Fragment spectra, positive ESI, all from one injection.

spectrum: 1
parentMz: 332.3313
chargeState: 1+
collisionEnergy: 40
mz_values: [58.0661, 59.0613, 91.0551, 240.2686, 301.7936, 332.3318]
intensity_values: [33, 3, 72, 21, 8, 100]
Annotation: Benzyl-dimethyl-tetradecylammonium, CCCCCCCCCCCCCC[N+](C)(C)Cc1ccccc1 or a close isomer (C23H42N, [M]+). Likely class: Benzene and substituted derivatives. Confidence 0.95. Elutes at 96 s.
Peaks: 332.3318 = C23H42N+ (precursor) | 91.0551 = C7H7+ | 58.0661 = C3H8N+
Ranked candidates for C23H42N [M]+: Benzyl-dimethyl-tetradecylammonium, CCCCCCCCCCCCCC[N+](C)(C)Cc1ccccc1 (95%) | something else (5%)

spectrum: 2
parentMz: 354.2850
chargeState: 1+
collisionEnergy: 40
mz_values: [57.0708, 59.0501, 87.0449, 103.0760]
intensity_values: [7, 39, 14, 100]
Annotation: C17H40NO6+; most likely C17H36O6 as [M+NH4]+. No structure assigned. Likely class: Organooxygen compounds. Confidence 0.95. Elutes at 25 s.
Peaks: 103.0760 = C5H11O2+ | 87.0449 = C4H7O2+ | 59.0501 = C3H7O+ | 57.0708 = C4H9+
Ranked candidates for C17H36O6 [M+NH4]+: CCCCOCCOCCOCOCCOCCOCCCC (38%) | something else (62%)

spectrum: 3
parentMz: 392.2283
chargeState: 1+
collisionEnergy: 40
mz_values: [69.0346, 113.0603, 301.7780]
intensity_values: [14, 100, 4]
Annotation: Ion formula C18H34NO8+; adduct and structure open. Confidence 0.98. Elutes at 1 s.
Peaks: 113.0603 = C6H9O2+ | 69.0346 = C4H5O+
Ranked candidates for C18H30O8 [M+NH4]+: C=C(C)C(=O)OCCOCCOCCOCCOCCOC(=O)C(=C)C (13%) | something else (87%)

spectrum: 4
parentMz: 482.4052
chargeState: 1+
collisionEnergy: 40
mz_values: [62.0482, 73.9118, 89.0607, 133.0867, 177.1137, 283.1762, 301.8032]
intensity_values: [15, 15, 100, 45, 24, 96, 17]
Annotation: C25H56NO7+; most likely C25H52O7 as [M+NH4]+. No structure assigned. Confidence 0.91. Elutes at 24 s.
Peaks: 283.1762 = C12H27O7+
Ranked candidates for C25H52O7 [M+NH4]+: CCCCCCCCCCCCCOCCOCCOCCOCCOCCOCCO (28%) | CCCCCCCCCCCC(C)OCCOCCOCCOCCOCCOCCO (in silico) (6%) | something else (66%)

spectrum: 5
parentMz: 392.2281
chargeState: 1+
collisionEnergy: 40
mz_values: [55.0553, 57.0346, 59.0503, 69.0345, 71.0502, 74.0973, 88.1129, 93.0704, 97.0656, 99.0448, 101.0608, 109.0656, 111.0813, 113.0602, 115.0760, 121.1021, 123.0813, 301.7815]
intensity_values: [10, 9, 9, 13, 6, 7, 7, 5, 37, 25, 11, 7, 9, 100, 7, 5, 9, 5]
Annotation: C18H34NO8+; most likely C18H30O8 as [M+NH4]+. No structure assigned. Confidence 0.93. Elutes at 31 s.
Peaks: 123.0813 = C8H11O+ | 121.1021 = C9H13+ | 115.0760 = C6H11O2+ | 113.0602 = C6H9O2+ | 111.0813 = C7H11O+ | 109.0656 = C7H9O+ | 101.0608 = C5H9O2+ | 99.0448 = C5H7O2+ | 97.0656 = C6H9O+ | 93.0704 = C7H9+ | 71.0502 = C4H7O+ | 69.0345 = C4H5O+ | 59.0503 = C3H7O+ | 57.0346 = C3H5O+ | 55.0553 = C4H7+
Ranked candidates for C18H30O8 [M+NH4]+: C=C(C)C(=O)OCCOCCOCCOCCOCCOC(=O)C(=C)C (13%) | something else (87%)

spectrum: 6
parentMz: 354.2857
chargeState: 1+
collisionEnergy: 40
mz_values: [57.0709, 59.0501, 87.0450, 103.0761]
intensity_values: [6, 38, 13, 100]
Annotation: C17H40NO6+; most likely C17H36O6 as [M+NH4]+. No structure assigned. Confidence 0.95. Elutes at 0 s.
Peaks: 103.0761 = C5H11O2+ | 87.0450 = C4H7O2+ | 59.0501 = C3H7O+ | 57.0709 = C4H9+
Ranked candidates for C17H36O6 [M+NH4]+: CCCCOCCOCCOCOCCOCCOCCCC (38%) | something else (62%)

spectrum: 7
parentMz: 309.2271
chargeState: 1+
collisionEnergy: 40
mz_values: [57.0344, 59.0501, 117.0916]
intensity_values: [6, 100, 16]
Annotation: Ion formula C15H33O6+; adduct and structure open. Likely class: Organooxygen compounds. Confidence 1.00. Elutes at 30 s.
Peaks: 117.0916 = C6H13O2+ | 59.0501 = C3H7O+ | 57.0344 = C3H5O+

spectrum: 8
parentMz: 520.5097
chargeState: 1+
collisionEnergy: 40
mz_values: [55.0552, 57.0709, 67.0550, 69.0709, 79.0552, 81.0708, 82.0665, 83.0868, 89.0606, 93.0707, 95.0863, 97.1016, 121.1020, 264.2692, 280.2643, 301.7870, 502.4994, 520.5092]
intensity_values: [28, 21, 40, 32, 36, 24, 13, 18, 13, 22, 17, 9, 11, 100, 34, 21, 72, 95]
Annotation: Lipid: Cer 18:1;O2/16:0 (C34H67NO3, [M+H-H2O]+). Elutes at 60 s.
Peaks: 520.5092 = C34H66NO2+ (precursor) | 121.1020 = C9H13+ | 97.1016 = C7H13+ | 95.0863 = C7H11+ | 93.0707 = C7H9+ | 83.0868 = C6H11+ | 82.0665 = C5H8N+ | 81.0708 = C6H9+ | 79.0552 = C6H7+ | 69.0709 = C5H9+ | 67.0550 = C5H7+ | 57.0709 = C4H9+ | 55.0552 = C4H7+

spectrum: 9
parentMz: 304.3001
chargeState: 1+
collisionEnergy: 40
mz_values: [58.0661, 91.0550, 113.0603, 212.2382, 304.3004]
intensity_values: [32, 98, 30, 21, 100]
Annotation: Benzododecinium, CCCCCCCCCCCC[N+](C)(C)Cc1ccccc1 or a close isomer (C21H38N, [M]+). Confidence 0.97. Elutes at 61 s.
Peaks: 304.3004 = C21H38N+ (precursor) | 212.2382 = C14H30N+ loss of C7H8 | 91.0550 = C7H7+ | 58.0661 = C3H8N+
Ranked candidates for C21H38N [M]+: Benzododecinium, CCCCCCCCCCCC[N+](C)(C)Cc1ccccc1 (97%) | something else (3%)

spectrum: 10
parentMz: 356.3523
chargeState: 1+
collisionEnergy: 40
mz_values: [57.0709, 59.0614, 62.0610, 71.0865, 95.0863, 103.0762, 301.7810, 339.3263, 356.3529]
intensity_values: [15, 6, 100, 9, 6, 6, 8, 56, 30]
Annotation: [M+H]+ of NAE 20:0, C22H45NO2 (rule-based lipid annotation). Elutes at 201 s.
Peaks: 356.3529 = C22H46NO2+ (precursor) | 103.0762 = C5H11O2+ | 95.0863 = C7H11+ | 71.0865 = C5H11+ | 62.0610 = C2H8NO+ | 57.0709 = C4H9+

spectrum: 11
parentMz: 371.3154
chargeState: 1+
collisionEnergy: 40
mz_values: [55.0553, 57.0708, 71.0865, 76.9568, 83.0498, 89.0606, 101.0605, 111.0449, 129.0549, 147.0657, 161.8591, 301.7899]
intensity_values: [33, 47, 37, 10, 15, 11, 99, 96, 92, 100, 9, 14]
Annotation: Di(2-ethylhexyl) adipate, C22H42O4, [M+H]+, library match (level 2). SMILES CCCCC(CC)COC(=O)CCCCC(=O)OCC(CC)CCCC. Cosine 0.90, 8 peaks. Elutes at 212 s.
Peaks: 147.0657 = C6H11O4+ | 129.0549 = C6H9O3+ | 111.0449 = C6H7O2+ | 101.0605 = C5H9O2+ | 83.0498 = C5H7O+ | 71.0865 = C5H11+ | 57.0708 = C4H9+ from *CCCC | 55.0553 = C4H7+

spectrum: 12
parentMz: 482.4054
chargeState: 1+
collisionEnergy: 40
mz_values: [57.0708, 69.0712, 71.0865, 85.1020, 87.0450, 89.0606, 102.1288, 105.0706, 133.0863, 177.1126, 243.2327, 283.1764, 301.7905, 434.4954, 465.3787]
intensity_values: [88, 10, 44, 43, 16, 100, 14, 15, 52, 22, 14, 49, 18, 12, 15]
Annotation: C25H56NO7+; most likely C25H52O7 as [M+NH4]+. No structure assigned. Likely class: Organooxygen compounds. Confidence 0.96. Elutes at 112 s.
Peaks: 283.1764 = C12H27O7+ | 243.2327 = C15H31O2+ | 105.0706 = C8H9+ | 87.0450 = C4H7O2+ | 85.1020 = C6H13+ | 71.0865 = C5H11+ | 69.0712 = C5H9+ | 57.0708 = C4H9+
Ranked candidates for C25H52O7 [M+NH4]+: CCCCCCCCCCCCCOCCOCCOCCOCCOCCOCCO (30%) | CC(C)CCCCCCCCCCOCCOCCOCCOCCOCCOCCO (11%) | something else (59%)

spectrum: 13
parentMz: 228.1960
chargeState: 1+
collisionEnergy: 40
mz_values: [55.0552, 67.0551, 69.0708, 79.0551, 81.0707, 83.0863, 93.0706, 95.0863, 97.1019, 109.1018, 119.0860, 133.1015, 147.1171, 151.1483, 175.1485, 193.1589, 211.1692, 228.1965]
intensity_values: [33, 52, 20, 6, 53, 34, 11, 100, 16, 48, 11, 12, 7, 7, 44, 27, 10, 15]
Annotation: Ion formula C13H26NO2+; adduct and structure open. Confidence 1.00. Elutes at 35 s.
Peaks: 228.1965 = C13H26NO2+ (precursor) | 175.1485 = C13H19+ loss of 2 H2O + NH3 | 151.1483 = C11H19+ loss of C2H7NO2 | 147.1171 = C11H15+ loss of C2H11NO2 | 133.1015 = C10H13+ loss of C3H13NO2 | 119.0860 = C9H11+ | 109.1018 = C8H13+ | 97.1019 = C7H13+ | 95.0863 = C7H11+ | 93.0706 = C7H9+ | 83.0863 = C6H11+ | 81.0707 = C6H9+ | 79.0551 = C6H7+ | 69.0708 = C5H9+ | 67.0551 = C5H7+ | 55.0552 = C4H7+

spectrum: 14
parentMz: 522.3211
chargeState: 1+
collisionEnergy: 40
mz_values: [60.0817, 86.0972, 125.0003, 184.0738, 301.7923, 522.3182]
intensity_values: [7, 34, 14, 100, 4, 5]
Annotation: [M]+ of PC 17:1, C25H49NO8P. Confidence 0.93. Elutes at 72 s.
Peaks: 522.3182 = C25H49NO8P+ (precursor) | 184.0738 = C5H15NO4P+ | 125.0003 = C2H6O4P+ | 86.0972 = C5H12N+ | 60.0817 = C3H10N+

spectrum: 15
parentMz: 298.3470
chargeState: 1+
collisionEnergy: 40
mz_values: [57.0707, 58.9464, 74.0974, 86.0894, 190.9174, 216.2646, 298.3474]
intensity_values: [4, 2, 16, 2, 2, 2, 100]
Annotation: Ion formula C20H44N+; adduct and structure open. Confidence 1.00. Elutes at 108 s.
Peaks: 298.3474 = C20H44N+ (precursor) | 74.0974 = C4H12N+ | 57.0707 = C4H9+

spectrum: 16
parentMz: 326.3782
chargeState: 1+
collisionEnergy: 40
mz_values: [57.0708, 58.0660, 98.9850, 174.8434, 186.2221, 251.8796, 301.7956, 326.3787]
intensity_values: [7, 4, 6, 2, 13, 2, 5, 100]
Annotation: Didecyl-dimethylammonium, CCCCCCCCCC[N+](C)(C)CCCCCCCCCC or a close isomer (C22H48N, [M]+). Confidence 0.91. Elutes at 110 s.
Peaks: 326.3787 = C22H48N+ (precursor) | 186.2221 = C12H28N+ | 58.0660 = C3H8N+ | 57.0708 = C4H9+
Ranked candidates for C22H48N [M]+: Didecyl-dimethylammonium, CCCCCCCCCC[N+](C)(C)CCCCCCCCCC (91%) | something else (9%)

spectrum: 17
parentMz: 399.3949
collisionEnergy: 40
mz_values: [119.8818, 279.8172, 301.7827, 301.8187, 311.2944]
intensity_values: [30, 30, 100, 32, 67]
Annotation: No annotation. Elutes at 165 s.

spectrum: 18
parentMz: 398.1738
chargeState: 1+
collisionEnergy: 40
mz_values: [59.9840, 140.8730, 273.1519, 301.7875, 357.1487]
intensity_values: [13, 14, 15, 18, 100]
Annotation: No confident match or formula. Elutes at 51 s.

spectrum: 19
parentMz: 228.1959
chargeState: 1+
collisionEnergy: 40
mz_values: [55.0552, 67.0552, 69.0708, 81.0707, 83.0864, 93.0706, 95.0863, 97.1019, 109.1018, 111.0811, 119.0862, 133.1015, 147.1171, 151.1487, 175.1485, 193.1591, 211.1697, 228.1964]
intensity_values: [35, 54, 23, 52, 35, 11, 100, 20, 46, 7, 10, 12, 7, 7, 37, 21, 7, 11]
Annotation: Ion formula C13H26NO2+; adduct and structure open. Confidence 1.00. Elutes at 185 s.
Peaks: 228.1964 = C13H26NO2+ (precursor) | 211.1697 = C13H23O2+ loss of NH3 | 193.1591 = C13H21O+ loss of H2O + NH3 | 175.1485 = C13H19+ loss of 2 H2O + NH3 | 151.1487 = C11H19+ loss of C2H7NO2 | 147.1171 = C11H15+ loss of C2H11NO2 | 133.1015 = C10H13+ loss of C3H13NO2 | 119.0862 = C9H11+ | 111.0811 = C7H11O+ | 109.1018 = C8H13+ | 97.1019 = C7H13+ | 95.0863 = C7H11+ | 93.0706 = C7H9+ | 83.0864 = C6H11+ | 81.0707 = C6H9+ | 69.0708 = C5H9+ | 67.0552 = C5H7+ | 55.0552 = C4H7+

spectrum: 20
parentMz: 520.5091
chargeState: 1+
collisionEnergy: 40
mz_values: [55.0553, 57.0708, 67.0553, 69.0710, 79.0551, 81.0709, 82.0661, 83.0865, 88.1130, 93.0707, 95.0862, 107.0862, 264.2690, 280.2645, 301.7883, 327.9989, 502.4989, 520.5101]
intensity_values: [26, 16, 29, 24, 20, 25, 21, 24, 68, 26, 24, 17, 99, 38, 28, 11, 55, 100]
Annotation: Cer 18:1;O2/16:0, C34H67NO3, [M+H-H2O]+; ceramide by its class-specific fragments. Elutes at 94 s.
Peaks: 520.5101 = C34H66NO2+ (precursor) | 280.2645 = C18H34NO+ | 107.0862 = C8H11+ | 95.0862 = C7H11+ | 93.0707 = C7H9+ | 88.1130 = C5H14N+ | 83.0865 = C6H11+ | 82.0661 = C5H8N+ | 81.0709 = C6H9+ | 79.0551 = C6H7+ | 69.0710 = C5H9+ | 67.0553 = C5H7+ | 57.0708 = C4H9+ | 55.0553 = C4H7+

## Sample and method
Acquired on: Thermo Q Exactive HF hybrid Orbitrap
This injection: run type: blank
Dataset: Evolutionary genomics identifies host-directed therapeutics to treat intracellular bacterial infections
